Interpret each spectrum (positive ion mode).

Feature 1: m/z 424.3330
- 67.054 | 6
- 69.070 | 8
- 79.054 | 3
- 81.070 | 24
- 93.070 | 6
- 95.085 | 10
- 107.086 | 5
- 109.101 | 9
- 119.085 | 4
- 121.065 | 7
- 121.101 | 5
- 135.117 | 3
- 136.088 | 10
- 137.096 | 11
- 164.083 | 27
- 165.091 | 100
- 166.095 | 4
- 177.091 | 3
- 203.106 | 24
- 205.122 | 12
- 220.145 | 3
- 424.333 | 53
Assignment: Level 4: C29H44O2+. Elutes at 3.6 min.
Fragment ions: 67.054 = C5H7+ | 69.070 = C5H9+ | 81.070 = C6H9+ | 93.070 = C7H9+ | 95.085 = C7H11+ | 107.086 = C8H11+ | 109.101 = C8H13+ | 119.085 = C9H11+ | 121.065 = C8H9O+ | 121.101 = C9H13+ | 136.088 = C9H12O+• | 137.096 = C9H13O+ | 164.083 = C10H12O2+• | 165.091 = C10H13O2+ | 203.106 = C13H15O2+ | 205.122 = C13H17O2+ | 424.333 = C29H44O2+ precursor

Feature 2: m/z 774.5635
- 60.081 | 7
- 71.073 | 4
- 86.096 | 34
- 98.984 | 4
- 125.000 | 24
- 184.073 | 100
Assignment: The ion is C42H81NO9P+. Likely class: Glycerophospholipids. Elutes at 3.9 min.
Fragment ions: 60.081 = C3H10N+ | 86.096 = C5H12N+ | 98.984 = H4O4P+ | 125.000 = C2H6O4P+ | 184.073 = C5H15NO4P+

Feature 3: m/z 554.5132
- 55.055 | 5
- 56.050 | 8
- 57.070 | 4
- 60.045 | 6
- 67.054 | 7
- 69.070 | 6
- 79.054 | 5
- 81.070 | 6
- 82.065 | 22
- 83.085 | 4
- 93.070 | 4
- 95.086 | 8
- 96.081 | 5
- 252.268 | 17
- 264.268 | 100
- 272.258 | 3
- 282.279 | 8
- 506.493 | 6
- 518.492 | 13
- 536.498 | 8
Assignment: The ion is C34H68NO4+. Elutes at 4.3 min.
Fragment ions: 55.055 = C4H7+ | 56.050 = C3H6N+ | 57.070 = C4H9+ | 60.045 = C2H6NO+ | 67.054 = C5H7+ | 69.070 = C5H9+ | 79.054 = C6H7+ | 81.070 = C6H9+ | 82.065 = C5H8N+ | 93.070 = C7H9+ | 95.086 = C7H11+ | 96.081 = C6H10N+ | 252.268 = C17H34N+ | 264.268 = C18H34N+ | 282.279 = C18H36NO+ | 506.493 = C33H64NO2+ loss of CH4O2 | 518.492 = C34H64NO2+ loss of 2 H2O

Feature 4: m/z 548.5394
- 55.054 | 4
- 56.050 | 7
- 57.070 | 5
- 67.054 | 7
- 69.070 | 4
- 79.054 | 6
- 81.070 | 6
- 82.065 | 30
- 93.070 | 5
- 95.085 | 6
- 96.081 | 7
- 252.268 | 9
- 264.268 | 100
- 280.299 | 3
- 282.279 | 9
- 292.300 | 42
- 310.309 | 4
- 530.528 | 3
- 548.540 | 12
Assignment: The ion is C36H70NO2+. Elutes at 4.4 min.
Fragment ions: 55.054 = C4H7+ | 56.050 = C3H6N+ | 57.070 = C4H9+ | 67.054 = C5H7+ | 69.070 = C5H9+ | 79.054 = C6H7+ | 81.070 = C6H9+ | 82.065 = C5H8N+ | 93.070 = C7H9+ | 95.085 = C7H11+ | 96.081 = C6H10N+ | 252.268 = C17H34N+ | 264.268 = C18H34N+ | 282.279 = C18H36NO+ | 292.300 = C20H38N+ | 310.309 = C20H40NO+ | 548.540 = C36H70NO2+ precursor

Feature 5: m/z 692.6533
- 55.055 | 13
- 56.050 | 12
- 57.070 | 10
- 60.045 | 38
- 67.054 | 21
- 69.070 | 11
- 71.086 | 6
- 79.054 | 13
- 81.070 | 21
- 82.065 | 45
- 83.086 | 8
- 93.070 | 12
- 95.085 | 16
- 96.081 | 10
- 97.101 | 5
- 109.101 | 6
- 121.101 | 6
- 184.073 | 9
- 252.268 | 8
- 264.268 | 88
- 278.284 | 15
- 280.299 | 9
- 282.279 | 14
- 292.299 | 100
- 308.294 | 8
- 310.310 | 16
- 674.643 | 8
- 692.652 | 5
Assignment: Ion formula probably C44H86NO4+. This ion alone may not settle the call. Elutes at 4.8 min.
Fragment ions: 55.055 = C4H7+ | 56.050 = C3H6N+ | 57.070 = C4H9+ | 60.045 = C2H6NO+ | 67.054 = C5H7+ | 69.070 = C5H9+ | 71.086 = C5H11+ | 79.054 = C6H7+ | 81.070 = C6H9+ | 82.065 = C5H8N+ | 83.086 = C6H11+ | 93.070 = C7H9+ | 95.085 = C7H11+ | 96.081 = C6H10N+ | 97.101 = C7H13+ | 109.101 = C8H13+ | 121.101 = C9H13+ | 252.268 = C17H34N+ | 264.268 = C18H34N+ | 278.284 = C19H36N+ | 280.299 = C19H38N+ | 282.279 = C18H36NO+ | 292.299 = C20H38N+ | 308.294 = C20H38NO+ | 310.310 = C20H40NO+ | 674.643 = C44H84NO3+ loss of H2O | 692.652 = C44H86NO4+ precursor

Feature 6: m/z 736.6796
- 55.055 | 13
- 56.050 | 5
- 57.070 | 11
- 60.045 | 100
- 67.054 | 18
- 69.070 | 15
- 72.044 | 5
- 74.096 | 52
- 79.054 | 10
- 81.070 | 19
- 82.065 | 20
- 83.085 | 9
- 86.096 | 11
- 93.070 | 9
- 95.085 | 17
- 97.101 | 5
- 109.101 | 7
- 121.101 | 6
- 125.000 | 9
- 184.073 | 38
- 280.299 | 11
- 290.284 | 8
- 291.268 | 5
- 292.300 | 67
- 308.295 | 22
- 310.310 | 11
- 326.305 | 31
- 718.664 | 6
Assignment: Formula only (level 4): ion C46H90NO5+; adduct uncertain. Elutes at 5.2 min.
Fragment ions: 55.055 = C4H7+ | 57.070 = C4H9+ | 67.054 = C5H7+ | 69.070 = C5H9+ | 79.054 = C6H7+ | 81.070 = C6H9+ | 83.085 = C6H11+ | 93.070 = C7H9+ | 95.085 = C7H11+ | 97.101 = C7H13+ | 109.101 = C8H13+ | 121.101 = C9H13+ | 184.073 = C9H12O4+• | 280.299 = C19H38N+ | 290.284 = C20H36N+ | 291.268 = C20H35O+ | 292.300 = C20H38N+ | 308.295 = C20H38NO+ | 310.310 = C20H40NO+ | 326.305 = C20H40NO2+

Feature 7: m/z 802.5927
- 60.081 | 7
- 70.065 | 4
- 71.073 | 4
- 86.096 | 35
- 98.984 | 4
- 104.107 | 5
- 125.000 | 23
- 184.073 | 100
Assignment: [M+H]+ of PC 36:2;O, C44H84NO9P. Elutes at 5.7 min.
Fragment ions: 60.081 = C3H10N+ | 86.096 = C5H12N+ | 98.984 = H4O4P+ | 104.107 = C5H14NO+ | 125.000 = C2H6O4P+ | 184.073 = C5H15NO4P+

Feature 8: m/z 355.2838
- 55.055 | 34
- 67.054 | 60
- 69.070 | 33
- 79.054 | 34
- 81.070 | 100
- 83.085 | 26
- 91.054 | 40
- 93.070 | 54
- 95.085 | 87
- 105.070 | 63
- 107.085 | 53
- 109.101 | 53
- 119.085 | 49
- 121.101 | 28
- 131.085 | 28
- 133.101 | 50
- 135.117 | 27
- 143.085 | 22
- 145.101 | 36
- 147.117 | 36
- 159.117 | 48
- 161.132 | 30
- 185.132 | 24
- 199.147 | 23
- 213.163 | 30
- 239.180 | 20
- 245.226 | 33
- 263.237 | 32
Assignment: The ion is C21H39O4+. Elutes at 6.9 min.
Fragment ions: 55.055 = C4H7+ | 67.054 = C5H7+ | 69.070 = C5H9+ | 79.054 = C6H7+ | 81.070 = C6H9+ | 83.085 = C6H11+ | 91.054 = C7H7+ | 93.070 = C7H9+ | 95.085 = C7H11+ | 105.070 = C8H9+ | 107.085 = C8H11+ | 109.101 = C8H13+ | 119.085 = C9H11+ | 121.101 = C9H13+ | 131.085 = C10H11+ | 133.101 = C10H13+ | 135.117 = C10H15+ | 143.085 = C11H11+ | 145.101 = C11H13+ | 147.117 = C11H15+ | 159.117 = C12H15+ | 161.132 = C12H17+ | 185.132 = C14H17+ | 239.180 = C18H23+ | 245.226 = C18H29+ | 263.237 = C18H31O+ loss of C3H8O3

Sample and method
Source: Mus musculus
Mass spectrometer: Q Exactive
Time: 89 days
Stomach position: right
Material: stomach tissue
Method: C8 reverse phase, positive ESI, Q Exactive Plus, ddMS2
Health: uninfected
Title: Mice GIMap Stomach Positive
Repository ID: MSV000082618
